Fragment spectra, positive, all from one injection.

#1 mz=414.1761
(99.0441 27.0) C5H7O2+
(111.0442 24.2) C6H7O2+
(127.0392 30.4) C6H7O3+
(155.0341 31.2) C7H7O4+
(187.0601 22.2) C8H11O5+
(201.0918 17.1) C13H13O2+
(213.0918 16.2) C14H13O2+
(215.1069 16.7) C14H15O2+ (C5H13NO7 lost)
(227.1071 22.3) C15H15O2+ (C4H13NO7 lost)
(243.1016 17.6)
(245.1178 16.3) C15H17O3+ (C4H11NO6 lost)
(255.1021 21.2) C16H15O3+ (C3H13NO6 lost)
(259.0970 19.8)
(269.1173 24.4) C17H17O3+ (C2H11NO6 lost)
(273.1124 22.6) C16H17O4+ (C3H11NO5 lost)
(287.0920 19.9) C16H15O5+ (C3H13NO4 lost)
(287.1279 34.8) C17H19O4+ (C2H9NO5 lost)
(297.1123 22.5) C18H17O4+ (CH11NO5 lost)
(301.1074 21.9) C17H17O5+ (C2H11NO4 lost)
(305.1024 17.1) C16H17O6+ (C3H11NO3 lost)
(315.0867 18.0) C17H15O6+ (C2H13NO3 lost)
(315.1230 52.6) C18H19O5+ (CH9NO4 lost)
(319.1184 20.9) C17H19O6+ (C2H9NO3 lost)
(333.0968 37.1) C17H17O7+ (C2H11NO2 lost)
(333.1338 61.8) C18H21O6+ (CH7NO3 lost)
(343.1180 32.1) C19H19O6+ (H9NO3 lost)
(351.1076 31.3) C17H19O8+ (C2H9NO lost)
(351.1448 32.7) C18H23O7+ (CH5NO2 lost)
(361.0909 27.4)
(361.1286 78.6) C19H21O7+ (2 H2O + NH3 lost)
(361.1656 16.4)
(379.1015 51.6)
(379.1397 100.0) C19H23O8+ (H2O + NH3 lost)
(397.1118 28.1)
(397.1513 54.7)
(414.1787 22.1) C19H28NO9+ (precursor)
Assignment: Ion C19H28NO9+, likely [M+NH4]+ of C19H24O9; structure open. Confidence 0.99. Retention 3.6 min.

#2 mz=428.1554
(83.0494 57.7) C5H7O+
(85.0286 30.1) C4H5O2+
(99.0442 23.7) C5H7O2+
(111.0442 70.2) C6H7O2+
(113.0235 26.0) C5H5O3+
(127.0392 18.4) C6H7O3+
(129.0548 25.7) C6H9O3+
(155.0341 77.3) C7H7O4+
(169.0498 19.5) C8H9O4+
(171.0657 54.3) C8H11O4+
(173.0450 45.5) C7H9O5+
(189.0761 74.7) C8H13O5+
(213.0915 18.3) C14H13O2+
(255.1027 20.4) C16H15O3+ (C3H11NO7 lost)
(257.1171 20.5) C16H17O3+ (C3H9NO7 lost)
(259.0969 18.9) C15H15O4+ (C4H11NO6 lost)
(269.1172 18.4) C17H17O3+ (C2H9NO7 lost)
(273.1125 23.2) C16H17O4+ (C3H9NO6 lost)
(287.0922 20.8) C16H15O5+ (C3H11NO5 lost)
(301.1076 31.0) C17H17O5+ (C2H9NO5 lost)
(301.1437 20.5) C18H21O4+ (CH5NO6 lost)
(311.1277 18.6)
(315.0867 19.0) C17H15O6+ (C2H11NO4 lost)
(319.1183 26.0) C17H19O6+ (C2H7NO4 lost)
(329.1022 39.7) C18H17O6+ (CH9NO4 lost)
(329.1389 42.2)
(333.0975 20.6) C17H17O7+ (C2H9NO3 lost)
(347.1132 66.8) C18H19O7+ (CH7NO3 lost)
(347.1505 35.1)
(357.1342 31.5)
(365.1242 43.3) C18H21O8+ (CH5NO2 lost)
(375.1073 59.3) C19H19O8+ (2 H2O + NH3 lost)
(375.1452 56.5)
(393.1185 100.0) C19H21O9+ (H2O + NH3 lost)
(393.1569 51.5)
(411.1235 59.3)
Assignment: Ion C19H26NO10+, likely [M+NH4]+ of C19H22O10; structure open. Confidence 0.91. Retention 3.6 min.

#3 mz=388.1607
(173.0960 16.0) C12H13O+
(189.0911 16.9) C12H13O2+ (C5H13NO7 lost)
(201.0914 19.6) C13H13O2+ (C4H13NO7 lost)
(203.1069 16.7) C13H15O2+ (C4H11NO7 lost)
(205.0860 17.8) C12H13O3+ (C5H13NO6 lost)
(215.1070 18.9) C14H15O2+ (C3H11NO7 lost)
(217.0867 15.1)
(219.1018 20.4) C13H15O3+ (C4H11NO6 lost)
(229.0863 22.5) C14H13O3+ (C3H13NO6 lost)
(233.0812 17.5)
(233.1169 15.8) C14H17O3+ (C3H9NO6 lost)
(243.1020 21.3) C15H15O3+ (C2H11NO6 lost)
(245.1175 17.9) C15H17O3+ (C2H9NO6 lost)
(247.0968 31.3) C14H15O4+ (C3H11NO5 lost)
(261.1124 28.8) C15H17O4+ (C2H9NO5 lost)
(265.1075 17.3) C14H17O5+ (C3H9NO4 lost)
(271.0967 16.5) C16H15O4+ (CH11NO5 lost)
(275.0917 25.8) C15H15O5+ (C2H11NO4 lost)
(279.1229 18.3) C15H19O5+ (C2H7NO4 lost)
(289.1073 45.4) C16H17O5+ (CH9NO4 lost)
(289.1430 19.4)
(293.1024 30.4) C15H17O6+ (C2H9NO3 lost)
(307.0817 16.4) C15H15O7+ (C2H11NO2 lost)
(307.1178 65.5) C16H19O6+ (CH7NO3 lost)
(311.1132 18.2) C15H19O7+ (C2H7NO2 lost)
(317.1021 27.3) C17H17O6+ (H9NO3 lost)
(317.1390 22.6)
(321.0974 21.4) C16H17O7+ (CH9NO2 lost)
(325.1285 44.0) C16H21O7+ (CH5NO2 lost)
(335.1126 70.9) C17H19O7+ (2 H2O + NH3 lost)
(335.1497 31.1)
(339.1080 16.6) C16H19O8+ (CH7NO lost)
(353.0861 21.8)
(353.1234 100.0) C17H21O8+ (H2O + NH3 lost)
(353.1605 21.3)
(371.1346 36.8) C17H23O9+ (NH3 lost)
Assignment: Ion C17H26NO9+, likely [M+NH4]+ of C17H22O9; structure open. Likely class: Prenol lipids. Confidence 0.98. Retention 3.7 min.

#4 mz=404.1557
(173.0963 22.7) C12H13O+
(189.0911 23.2) C12H13O2+
(201.0911 24.5) C13H13O2+
(205.0860 24.4) C12H13O3+ (C5H13NO7 lost)
(217.0862 32.1) C13H13O3+ (C4H13NO7 lost)
(219.1017 23.6) C13H15O3+ (C4H11NO7 lost)
(231.1013 29.2) C14H15O3+ (C3H11NO7 lost)
(233.1172 20.9) C14H17O3+ (C3H9NO7 lost)
(235.0963 24.0) C13H15O4+ (C4H11NO6 lost)
(245.0809 31.9) C14H13O4+ (C3H13NO6 lost)
(245.1169 21.1) C15H17O3+ (C2H9NO7 lost)
(247.0968 22.4) C14H15O4+ (C3H11NO6 lost)
(249.1116 23.0) C14H17O4+ (C3H9NO6 lost)
(259.0968 26.5) C15H15O4+ (C2H11NO6 lost)
(263.0916 40.6) C14H15O5+ (C3H11NO5 lost)
(273.1122 20.5) C16H17O4+ (CH9NO6 lost)
(277.1071 46.7) C15H17O5+ (C2H9NO5 lost)
(287.0920 23.3) C16H15O5+ (CH11NO5 lost)
(287.1280 24.7)
(291.0864 35.9) C15H15O6+ (C2H11NO4 lost)
(291.1222 22.2) C16H19O5+ (CH7NO5 lost)
(295.1175 23.6) C15H19O6+ (C2H7NO4 lost)
(305.1020 58.2) C16H17O6+ (CH9NO4 lost)
(305.1382 34.3)
(309.0966 44.7) C15H17O7+ (C2H9NO3 lost)
(323.1123 88.8) C16H19O7+ (CH7NO3 lost)
(323.1493 23.5)
(333.0967 39.2) C17H17O7+ (H9NO3 lost)
(333.1334 35.3)
(337.0917 28.6) C16H17O8+ (CH9NO2 lost)
(341.1224 50.5) C16H21O8+ (CH5NO2 lost)
(351.1071 80.8) C17H19O8+ (2 H2O + NH3 lost)
(351.1444 52.6)
(369.1179 100.0) C17H21O9+ (H2O + NH3 lost)
(369.1554 34.8)
(387.1229 25.8)
Assignment: Ion C17H26NO10+, likely [M+NH4]+ of C17H22O10; structure open. Confidence 0.95. Retention 3.7 min.

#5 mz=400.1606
(203.1066 14.0) C13H15O2+ (C5H11NO7 lost)
(213.0917 13.9) C14H13O2+ (C4H13NO7 lost)
(215.1066 14.6) C14H15O2+ (C4H11NO7 lost)
(227.1071 15.9) C15H15O2+ (C3H11NO7 lost)
(229.1223 16.2) C15H17O2+ (C3H9NO7 lost)
(231.1018 17.6) C14H15O3+ (C4H11NO6 lost)
(241.0865 14.4) C15H13O3+ (C3H13NO6 lost)
(245.1174 19.5) C15H17O3+ (C3H9NO6 lost)
(255.1019 16.5) C16H15O3+ (C2H11NO6 lost)
(257.1172 16.2) C16H17O3+ (C2H9NO6 lost)
(259.0967 24.5) C15H15O4+ (C3H11NO5 lost)
(273.1122 34.2) C16H17O4+ (C2H9NO5 lost)
(275.1282 14.2) C16H19O4+ (C2H7NO5 lost)
(277.1074 15.3) C15H17O5+ (C3H9NO4 lost)
(283.0968 14.4) C17H15O4+ (CH11NO5 lost)
(283.1332 13.9)
(287.0919 19.2) C16H15O5+ (C2H11NO4 lost)
(287.1279 15.2) C17H19O4+ (CH7NO5 lost)
(291.1230 22.5) C16H19O5+ (C2H7NO4 lost)
(301.1073 41.1) C17H17O5+ (CH9NO4 lost)
(301.1436 28.5)
(305.1029 22.5) C16H17O6+ (C2H9NO3 lost)
(319.1180 62.7) C17H19O6+ (CH7NO3 lost)
(319.1543 21.1)
(323.1136 14.9) C16H19O7+ (C2H7NO2 lost)
(329.1020 22.3) C18H17O6+ (H9NO3 lost)
(329.1389 20.4)
(337.1287 42.4) C17H21O7+ (CH5NO2 lost)
(347.1126 65.0) C18H19O7+ (2 H2O + NH3 lost)
(347.1497 39.0)
(351.1097 14.4)
(365.0861 13.7)
(365.1234 100.0) C18H21O8+ (H2O + NH3 lost)
(365.1610 47.4)
(383.1327 57.3)
(400.1605 15.4) C18H26NO9+ (precursor)
Assignment: Ion C18H26NO9+, likely [M+NH4]+ of C18H22O9; structure open. Confidence 0.98. Retention 3.7 min.

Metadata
Source given for the study: Ocean Environmental Samples
Instrument: Q Exactive
Sample metadata: method: Q Exactive
Title: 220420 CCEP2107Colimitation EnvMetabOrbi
Keywords: Ocean
Repository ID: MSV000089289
